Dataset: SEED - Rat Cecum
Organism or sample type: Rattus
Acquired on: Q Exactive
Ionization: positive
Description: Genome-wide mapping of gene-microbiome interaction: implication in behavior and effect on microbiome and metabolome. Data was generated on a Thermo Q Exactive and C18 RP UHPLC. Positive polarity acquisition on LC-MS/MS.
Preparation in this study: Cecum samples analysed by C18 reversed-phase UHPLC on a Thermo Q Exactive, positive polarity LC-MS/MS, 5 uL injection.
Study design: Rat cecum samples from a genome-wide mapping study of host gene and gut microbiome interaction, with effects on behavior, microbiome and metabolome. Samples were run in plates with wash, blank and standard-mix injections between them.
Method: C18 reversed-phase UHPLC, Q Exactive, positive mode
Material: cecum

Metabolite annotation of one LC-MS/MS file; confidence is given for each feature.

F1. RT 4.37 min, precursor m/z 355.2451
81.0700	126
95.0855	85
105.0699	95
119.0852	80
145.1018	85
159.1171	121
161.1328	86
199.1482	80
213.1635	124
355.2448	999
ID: Ion C18H36NaO5+; neutral C18H36O5, RDBE 1; structure open.
Peaks:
- 81.0700 = C6H9+
- 95.0855 = C7H11+
- 105.0699 = C8H9+
- 119.0852 = C9H11+
- 145.1018 = C11H13+
- 159.1171 = C12H15+ (C6H21NaO5 lost)
- 161.1328 = C12H17+ (C6H19NaO5 lost)
- 199.1482 = C15H19+ (C3H17NaO5 lost)
- 213.1635 = C16H21+ (C2H15NaO5 lost)
- 355.2448 = precursor

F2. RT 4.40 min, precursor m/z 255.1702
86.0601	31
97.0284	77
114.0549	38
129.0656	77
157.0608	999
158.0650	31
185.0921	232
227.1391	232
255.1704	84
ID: Likely formula C13H22N2O3 ([M+H]+, ion C13H23N2O3+). Likely class: Diazines. Estimated probability 0.97.
Peaks:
- 97.0284 = C5H5O2+ (C8H18N2O lost)
- 129.0656 = C5H9N2O2+ (C8H14O lost)
- 157.0608 = C6H9N2O3+ (C7H14 lost)
- 185.0921 = C8H13N2O3+ (C5H10 lost)
- 227.1391 = C11H19N2O3+ (C2H4 lost)
- 255.1704 = precursor
Possible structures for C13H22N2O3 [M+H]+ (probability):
- 1,5-diethyl-5-pentan-2-yl-1,3-diazinane-2,4,6-trione, CCCC(C)C1(CC)C(=O)NC(=O)N(CC)C1=O 0.13
- 5,5-diethyl-1-pentan-3-yl-1,3-diazinane-2,4,6-trione, CCC(CC)N1C(=O)NC(=O)C(CC)(CC)C1=O 0.04
- none of these 0.83

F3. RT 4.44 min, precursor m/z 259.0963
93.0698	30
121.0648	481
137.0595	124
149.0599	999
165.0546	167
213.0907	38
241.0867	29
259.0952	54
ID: Composition C15H15O4+; not identified further. Likely class: Stilbenes. Estimated probability 1.00.
Peaks:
- 121.0648 = C8H9O+ (C7H6O3 lost)
- 137.0595 = C8H9O2+ (C7H6O2 lost)
- 149.0599 = C9H9O2+ (C6H6O2 lost)
- 165.0546 = C9H9O3+ (C6H6O lost)
- 259.0952 = precursor

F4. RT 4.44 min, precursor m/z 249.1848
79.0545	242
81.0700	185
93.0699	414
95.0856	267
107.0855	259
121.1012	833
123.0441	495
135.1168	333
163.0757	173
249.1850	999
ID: Composition C16H25O2+; not identified further. Estimated probability 1.00.
Peaks:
- 79.0545 = C6H7+ (C10H18O2 lost)
- 81.0700 = C6H9+ (C10H16O2 lost)
- 93.0699 = C7H9+ (C9H16O2 lost)
- 95.0856 = C7H11+ (C9H14O2 lost)
- 107.0855 = C8H11+ (C8H14O2 lost)
- 121.1012 = C9H13+ (C7H12O2 lost)
- 123.0441 = C7H7O2+ (C9H18 lost)
- 135.1168 = C10H15+ (C6H10O2 lost)
- 163.0757 = C10H11O2+ (C6H14 lost)
- 249.1850 = precursor

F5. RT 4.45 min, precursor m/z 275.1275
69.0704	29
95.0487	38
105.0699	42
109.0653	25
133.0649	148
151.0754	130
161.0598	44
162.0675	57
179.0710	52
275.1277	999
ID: Composition C16H19O4+; not identified further. Estimated probability 0.99.
Peaks:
- 69.0704 = C5H9+
- 95.0487 = C6H7O+ (C10H12O3 lost)
- 105.0699 = C8H9+ (C8H10O4 lost)
- 109.0653 = C7H9O+ (C9H10O3 lost)
- 133.0649 = C9H9O+ (C7H10O3 lost)
- 151.0754 = C9H11O2+ (C7H8O2 lost)
- 161.0598 = C10H9O2+ (C6H10O2 lost)
- 162.0675 = C10H10O2+•
- 179.0710 = C10H11O3+ (C6H8O lost)
- 275.1277 = precursor

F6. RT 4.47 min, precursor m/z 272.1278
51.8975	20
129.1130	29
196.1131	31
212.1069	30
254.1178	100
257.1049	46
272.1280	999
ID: Composition C16H18NO3+; not identified further. Estimated probability 0.99.
Peaks:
- 212.1069 = C14H14NO+ (C2H4O2 lost)
- 254.1178 = C16H16NO2+ (H2O lost)
- 257.1049 = C15H15NO3+•
- 272.1280 = precursor

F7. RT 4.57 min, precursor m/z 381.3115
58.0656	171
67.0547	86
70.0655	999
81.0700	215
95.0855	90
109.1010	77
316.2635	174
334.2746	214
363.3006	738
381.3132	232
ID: Likely formula C22H40N2O3 ([M+H]+, ion C22H41N2O3+). Estimated probability 0.82.
Peaks:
- 58.0656 = C3H8N+
- 67.0547 = C5H7+
- 70.0655 = C4H8N+
- 81.0700 = C6H9+
- 95.0855 = C7H11+
- 109.1010 = C8H13+
- 316.2635 = C21H34NO+ (CH7NO2 lost)
- 334.2746 = C21H36NO2+ (CH5NO lost)
- 363.3006 = C22H39N2O2+ (H2O lost)
- 381.3132 = precursor

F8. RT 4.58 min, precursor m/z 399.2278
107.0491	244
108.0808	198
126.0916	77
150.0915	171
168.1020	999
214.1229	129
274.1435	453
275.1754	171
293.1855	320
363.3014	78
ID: Likely formula C23H30N2O4 ([M+H]+, ion C23H31N2O4+). Estimated probability 0.84.
Peaks:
- 107.0491 = C7H7O+
- 108.0808 = C7H10N+
- 126.0916 = C7H12NO+
- 150.0915 = C9H12NO+
- 168.1020 = C9H14NO2+
- 214.1229 = C14H16NO+ (C9H15NO3 lost)
- 274.1435 = C16H20NO3+ (C7H11NO lost)
- 275.1754 = C16H23N2O2+ (C7H8O2 lost)
- 293.1855 = C16H25N2O3+ (C7H6O lost)

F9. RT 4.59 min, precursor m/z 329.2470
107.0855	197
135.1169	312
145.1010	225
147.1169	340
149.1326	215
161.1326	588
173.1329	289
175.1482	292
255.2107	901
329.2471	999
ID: Composition C22H33O2+; not identified further. Likely class: Steroids and steroid derivatives. Estimated probability 1.00.
Peaks:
- 107.0855 = C8H11+
- 135.1169 = C10H15+ (C12H18O2 lost)
- 145.1010 = C11H13+ (C11H20O2 lost)
- 147.1169 = C11H15+ (C11H18O2 lost)
- 149.1326 = C11H17+ (C11H16O2 lost)
- 161.1326 = C12H17+ (C10H16O2 lost)
- 173.1329 = C13H17+ (C9H16O2 lost)
- 175.1482 = C13H19+ (C9H14O2 lost)
- 255.2107 = C19H27+ (C3H6O2 lost)
- 329.2471 = precursor

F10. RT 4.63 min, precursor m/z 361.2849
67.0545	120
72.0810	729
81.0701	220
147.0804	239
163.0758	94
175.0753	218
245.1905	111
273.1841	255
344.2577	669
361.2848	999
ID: Composition C22H37N2O2+; not identified further. Estimated probability 0.99.
Peaks:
- 67.0545 = C5H7+
- 72.0810 = C4H10N+
- 81.0701 = C6H9+
- 147.0804 = C10H11O+
- 163.0758 = C10H11O2+ (C12H26N2 lost)
- 175.0753 = C11H11O2+ (C11H26N2 lost)
- 245.1905 = C17H25O+ (C5H12N2O lost)
- 273.1841 = C18H25O2+ (C4H12N2 lost)
- 344.2577 = C22H34NO2+ (NH3 lost)
- 361.2848 = precursor

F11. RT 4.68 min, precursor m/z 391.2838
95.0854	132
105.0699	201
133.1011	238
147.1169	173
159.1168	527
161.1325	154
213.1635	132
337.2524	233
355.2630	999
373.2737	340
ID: Likely formula C24H38O4 ([M+H]+, ion C24H39O4+). Likely class: Steroids and steroid derivatives. Estimated probability 0.81.
Peaks:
- 95.0854 = C7H11+
- 105.0699 = C8H9+
- 133.1011 = C10H13+
- 147.1169 = C11H15+
- 159.1168 = C12H15+
- 161.1325 = C12H17+
- 213.1635 = C16H21+ (C8H18O4 lost)
- 337.2524 = C24H33O+ (3 H2O lost)
- 355.2630 = C24H35O2+ (2 H2O lost)
- 373.2737 = C24H37O3+ (H2O lost)
Possible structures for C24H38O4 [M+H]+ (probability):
- CC(CCC(=O)O)C1CCC2C3CC(=O)C4CC(O)CCC4(C)C3CCC12C 0.09
- 3beta,7beta-Dihydroxychol-5-en-24-oic Acid, CC(CCC(=O)O)C1CCC2C3C(O)C=C4CC(O)CCC4(C)C3CCC12C 0.05
- none of these 0.86

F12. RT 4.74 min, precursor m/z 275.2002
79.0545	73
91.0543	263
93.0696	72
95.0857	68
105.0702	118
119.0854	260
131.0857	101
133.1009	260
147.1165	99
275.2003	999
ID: Composition C18H27O2+; not identified further. Likely class: Fatty Acyls. Estimated probability 1.00.
Peaks:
- 79.0545 = C6H7+ (C12H20O2 lost)
- 91.0543 = C7H7+ (C11H20O2 lost)
- 93.0696 = C7H9+ (C11H18O2 lost)
- 95.0857 = C7H11+ (C11H16O2 lost)
- 105.0702 = C8H9+ (C10H18O2 lost)
- 119.0854 = C9H11+ (C9H16O2 lost)
- 131.0857 = C10H11+ (C8H16O2 lost)
- 133.1009 = C10H13+ (C8H14O2 lost)
- 147.1165 = C11H15+ (C7H12O2 lost)
- 275.2003 = precursor

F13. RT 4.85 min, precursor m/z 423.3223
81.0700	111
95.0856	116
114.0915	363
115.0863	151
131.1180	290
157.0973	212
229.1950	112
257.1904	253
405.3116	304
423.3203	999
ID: Likely formula C24H42N2O4 ([M+H]+, ion C24H43N2O4+). Estimated probability 0.87.
Peaks:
- 81.0700 = C6H9+
- 95.0856 = C7H11+
- 114.0915 = C6H12NO+
- 115.0863 = C5H11N2O+
- 131.1180 = C6H15N2O+
- 157.0973 = C7H13N2O2+
- 229.1950 = C17H25+ (C7H18N2O4 lost)
- 405.3116 = C24H41N2O3+ (H2O lost)
- 423.3203 = precursor

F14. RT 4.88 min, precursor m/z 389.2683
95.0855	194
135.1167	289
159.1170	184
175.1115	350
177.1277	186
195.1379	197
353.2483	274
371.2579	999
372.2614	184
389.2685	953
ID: Likely formula C24H36O4 ([M+H]+, ion C24H37O4+). Likely class: Steroids and steroid derivatives. Estimated probability 0.90.
Peaks:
- 95.0855 = C7H11+
- 135.1167 = C10H15+
- 159.1170 = C12H15+
- 175.1115 = C12H15O+
- 177.1277 = C12H17O+
- 195.1379 = C12H19O2+ (C12H18O2 lost)
- 353.2483 = C24H33O2+ (2 H2O lost)
- 371.2579 = C24H35O3+ (H2O lost)
- 389.2685 = precursor
Possible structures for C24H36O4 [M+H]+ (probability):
- 3beta-Hydroxy-7-oxochol-5-en-24-oic Acid, CC(CCC(=O)O)C1CCC2C3C(=O)C=C4CC(O)CCC4(C)C3CCC12C 0.24
- 3beta-Hydroxy-11-oxo-5beta-chol-8-en-24-oic Acid, CC(CCC(=O)O)C1CCC2C3=C(C(=O)CC21C)C1(C)CCC(O)CC1CC3 0.10
- CC(CCC(=O)O)C1CCC2C3C(=O)CC4CCCCC4(C)C3C(=O)CC12C 0.05
- CC(CCC(=O)O)C1CCC2C3=CC(=O)C4CC(O)CCC4(C)C3CCC21C (in silico) 0.04
- CC(CCC(=O)O)C1CCC2C3CCC4CC(=O)C(=O)CC4(C)C3CCC12C 0.03
- none of these 0.54

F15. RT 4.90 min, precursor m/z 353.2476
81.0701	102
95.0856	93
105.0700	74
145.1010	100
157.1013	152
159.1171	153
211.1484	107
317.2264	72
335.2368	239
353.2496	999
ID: Composition C24H33O2+; not identified further. Likely class: Steroids and steroid derivatives. Estimated probability 0.99. Co-elutes with F14, which gives this ion as a fragment: possibly formed in the source.
Peaks:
- 81.0701 = C6H9+
- 95.0856 = C7H11+
- 105.0700 = C8H9+
- 145.1010 = C11H13+
- 157.1013 = C12H13+ (C12H20O2 lost)
- 159.1171 = C12H15+ (C12H18O2 lost)
- 211.1484 = C16H19+ (C8H14O2 lost)
- 317.2264 = C24H29+ (2 H2O lost)
- 335.2368 = C24H31O+ (H2O lost)
- 353.2496 = precursor

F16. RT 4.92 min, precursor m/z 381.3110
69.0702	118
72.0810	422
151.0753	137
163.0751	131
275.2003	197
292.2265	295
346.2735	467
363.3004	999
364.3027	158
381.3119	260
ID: Likely formula C22H40N2O3 ([M+H]+, ion C22H41N2O3+). Estimated probability 0.95.
Peaks:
- 69.0702 = C5H9+
- 72.0810 = C4H10N+
- 151.0753 = C9H11O2+
- 163.0751 = C10H11O2+
- 292.2265 = C18H30NO2+ (C4H11NO lost)
- 346.2735 = C22H36NO2+ (H2O + NH3 lost)
- 363.3004 = C22H39N2O2+ (H2O lost)
- 381.3119 = precursor

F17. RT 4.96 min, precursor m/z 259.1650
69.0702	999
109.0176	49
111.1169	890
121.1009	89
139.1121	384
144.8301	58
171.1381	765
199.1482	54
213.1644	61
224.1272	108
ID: Ion formula probably C12H23N2O4+. Estimated probability 0.53.
Peaks:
- 69.0702 = C5H9+ (C7H14N2O4 lost)
- 111.1169 = C8H15+ (C4H8N2O4 lost)
- 121.1009 = C9H13+ (C3H10N2O4 lost)
- 139.1121 = C9H15O+ (C3H8N2O3 lost)
- 171.1381 = C10H19O2+ (C2H4N2O2 lost)
- 224.1272 = C12H18NO3+ (H2O + NH3 lost)

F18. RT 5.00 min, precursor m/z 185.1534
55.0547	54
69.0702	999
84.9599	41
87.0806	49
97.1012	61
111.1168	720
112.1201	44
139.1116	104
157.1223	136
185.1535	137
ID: Composition C11H21O2+; not identified further. Estimated probability 1.00.
Peaks:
- 55.0547 = C4H7+ (C7H14O2 lost)
- 69.0702 = C5H9+ (C6H12O2 lost)
- 87.0806 = C5H11O+ (C6H10O lost)
- 97.1012 = C7H13+ (C4H8O2 lost)
- 111.1168 = C8H15+ (C3H6O2 lost)
- 139.1116 = C9H15O+ (C2H6O lost)
- 157.1223 = C9H17O2+ (C2H4 lost)
- 185.1535 = precursor

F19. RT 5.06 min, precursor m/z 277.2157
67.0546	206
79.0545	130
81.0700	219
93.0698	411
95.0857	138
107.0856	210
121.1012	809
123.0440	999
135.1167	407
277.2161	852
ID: Composition C18H29O2+; not identified further. Likely class: Fatty Acyls. Estimated probability 1.00.
Peaks:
- 67.0546 = C5H7+
- 79.0545 = C6H7+ (C12H22O2 lost)
- 81.0700 = C6H9+ (C12H20O2 lost)
- 93.0698 = C7H9+ (C11H20O2 lost)
- 95.0857 = C7H11+ (C11H18O2 lost)
- 107.0856 = C8H11+ (C10H18O2 lost)
- 121.1012 = C9H13+ (C9H16O2 lost)
- 123.0440 = C7H7O2+ (C11H22 lost)
- 135.1167 = C10H15+ (C8H14O2 lost)
- 277.2161 = precursor

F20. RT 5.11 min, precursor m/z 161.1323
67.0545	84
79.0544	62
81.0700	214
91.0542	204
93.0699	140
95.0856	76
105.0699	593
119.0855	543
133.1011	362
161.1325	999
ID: Composition C12H17+; not identified further. Estimated probability 0.99.
Peaks:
- 67.0545 = C5H7+ (C7H10 lost)
- 79.0544 = C6H7+ (C6H10 lost)
- 81.0700 = C6H9+ (C6H8 lost)
- 91.0542 = C7H7+ (C5H10 lost)
- 93.0699 = C7H9+ (C5H8 lost)
- 95.0856 = C7H11+ (C5H6 lost)
- 105.0699 = C8H9+ (C4H8 lost)
- 119.0855 = C9H11+ (C3H6 lost)
- 133.1011 = C10H13+ (C2H4 lost)
- 161.1325 = precursor

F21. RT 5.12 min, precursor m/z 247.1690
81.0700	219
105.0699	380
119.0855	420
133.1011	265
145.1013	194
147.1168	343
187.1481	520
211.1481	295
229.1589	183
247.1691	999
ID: Composition C16H23O2+; not identified further. Estimated probability 1.00.
Peaks:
- 81.0700 = C6H9+ (C10H14O2 lost)
- 105.0699 = C8H9+ (C8H14O2 lost)
- 119.0855 = C9H11+ (C7H12O2 lost)
- 133.1011 = C10H13+ (C6H10O2 lost)
- 145.1013 = C11H13+ (C5H10O2 lost)
- 147.1168 = C11H15+ (C5H8O2 lost)
- 187.1481 = C14H19+ (C2H4O2 lost)
- 211.1481 = C16H19+ (2 H2O lost)
- 229.1589 = C16H21O+ (H2O lost)
- 247.1691 = precursor

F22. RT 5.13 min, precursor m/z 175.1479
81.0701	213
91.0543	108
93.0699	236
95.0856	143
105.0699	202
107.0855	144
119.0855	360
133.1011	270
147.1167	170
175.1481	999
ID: Composition C13H19+; not identified further. Estimated probability 1.00.
Peaks:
- 81.0701 = C6H9+ (C7H10 lost)
- 91.0543 = C7H7+ (C6H12 lost)
- 93.0699 = C7H9+ (C6H10 lost)
- 95.0856 = C7H11+ (C6H8 lost)
- 105.0699 = C8H9+ (C5H10 lost)
- 107.0855 = C8H11+ (C5H8 lost)
- 119.0855 = C9H11+ (C4H8 lost)
- 133.1011 = C10H13+ (C3H6 lost)
- 147.1167 = C11H15+ (C2H4 lost)
- 175.1481 = precursor

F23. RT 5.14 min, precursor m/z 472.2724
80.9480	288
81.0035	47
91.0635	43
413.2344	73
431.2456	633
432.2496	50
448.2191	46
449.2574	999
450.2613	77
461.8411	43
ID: Unassigned.

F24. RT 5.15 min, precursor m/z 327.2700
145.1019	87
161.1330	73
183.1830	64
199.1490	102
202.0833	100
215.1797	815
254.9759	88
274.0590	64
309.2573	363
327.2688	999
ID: No confident match or formula.

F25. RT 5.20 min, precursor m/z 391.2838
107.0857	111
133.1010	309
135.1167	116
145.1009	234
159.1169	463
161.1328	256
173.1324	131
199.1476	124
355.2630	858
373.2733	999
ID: Composition C24H39O4+; not identified further. Likely class: Steroids and steroid derivatives. Estimated probability 1.00.
Peaks:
- 107.0857 = C8H11+
- 133.1010 = C10H13+
- 135.1167 = C10H15+
- 145.1009 = C11H13+
- 159.1169 = C12H15+
- 161.1328 = C12H17+
- 173.1324 = C13H17+
- 199.1476 = C15H19+ (C9H20O4 lost)
- 355.2630 = C24H35O2+ (2 H2O lost)
- 373.2733 = C24H37O3+ (H2O lost)

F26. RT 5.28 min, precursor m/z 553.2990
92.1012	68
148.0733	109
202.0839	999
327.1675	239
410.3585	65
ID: No annotation.

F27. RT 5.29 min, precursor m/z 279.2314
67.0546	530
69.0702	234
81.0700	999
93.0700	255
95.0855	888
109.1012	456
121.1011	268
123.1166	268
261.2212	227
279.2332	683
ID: Composition C18H31O2+; not identified further. Likely class: Fatty Acyls. Estimated probability 1.00.
Peaks:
- 67.0546 = C5H7+
- 69.0702 = C5H9+
- 81.0700 = C6H9+ (C12H22O2 lost)
- 93.0700 = C7H9+ (C11H22O2 lost)
- 95.0855 = C7H11+ (C11H20O2 lost)
- 109.1012 = C8H13+ (C10H18O2 lost)
- 121.1011 = C9H13+ (C9H18O2 lost)
- 123.1166 = C9H15+ (C9H16O2 lost)
- 261.2212 = C18H29O+ (H2O lost)
- 279.2332 = precursor

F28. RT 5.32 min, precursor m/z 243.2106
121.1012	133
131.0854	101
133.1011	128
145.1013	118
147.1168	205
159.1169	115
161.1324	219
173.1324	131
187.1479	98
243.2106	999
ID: Composition C18H27+; not identified further. Estimated probability 1.00.
Peaks:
- 121.1012 = C9H13+ (C9H14 lost)
- 131.0854 = C10H11+ (C8H16 lost)
- 133.1011 = C10H13+ (C8H14 lost)
- 145.1013 = C11H13+ (C7H14 lost)
- 147.1168 = C11H15+ (C7H12 lost)
- 159.1169 = C12H15+ (C6H12 lost)
- 161.1324 = C12H17+ (C6H10 lost)
- 173.1324 = C13H17+ (C5H10 lost)
- 187.1479 = C14H19+ (C4H8 lost)
- 243.2106 = precursor

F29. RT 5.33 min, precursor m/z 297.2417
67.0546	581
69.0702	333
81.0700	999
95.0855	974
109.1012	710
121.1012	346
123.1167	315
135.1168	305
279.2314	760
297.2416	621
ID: Composition C18H33O3+; not identified further. Estimated probability 1.00.
Peaks:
- 67.0546 = C5H7+
- 69.0702 = C5H9+
- 81.0700 = C6H9+
- 95.0855 = C7H11+
- 109.1012 = C8H13+ (C10H20O3 lost)
- 121.1012 = C9H13+ (C9H20O3 lost)
- 123.1167 = C9H15+ (C9H18O3 lost)
- 135.1168 = C10H15+ (C8H18O3 lost)
- 279.2314 = C18H31O2+ (H2O lost)
- 297.2416 = precursor

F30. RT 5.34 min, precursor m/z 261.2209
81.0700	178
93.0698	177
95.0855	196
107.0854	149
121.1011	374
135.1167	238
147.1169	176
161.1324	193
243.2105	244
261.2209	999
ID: Composition C18H29O+; not identified further. Likely class: Fatty Acyls. Estimated probability 1.00.
Peaks:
- 81.0700 = C6H9+ (C12H20O lost)
- 93.0698 = C7H9+ (C11H20O lost)
- 95.0855 = C7H11+ (C11H18O lost)
- 107.0854 = C8H11+ (C10H18O lost)
- 121.1011 = C9H13+ (C9H16O lost)
- 135.1167 = C10H15+ (C8H14O lost)
- 147.1169 = C11H15+ (C7H14O lost)
- 161.1324 = C12H17+ (C6H12O lost)
- 243.2105 = C18H27+ (H2O lost)
- 261.2209 = precursor
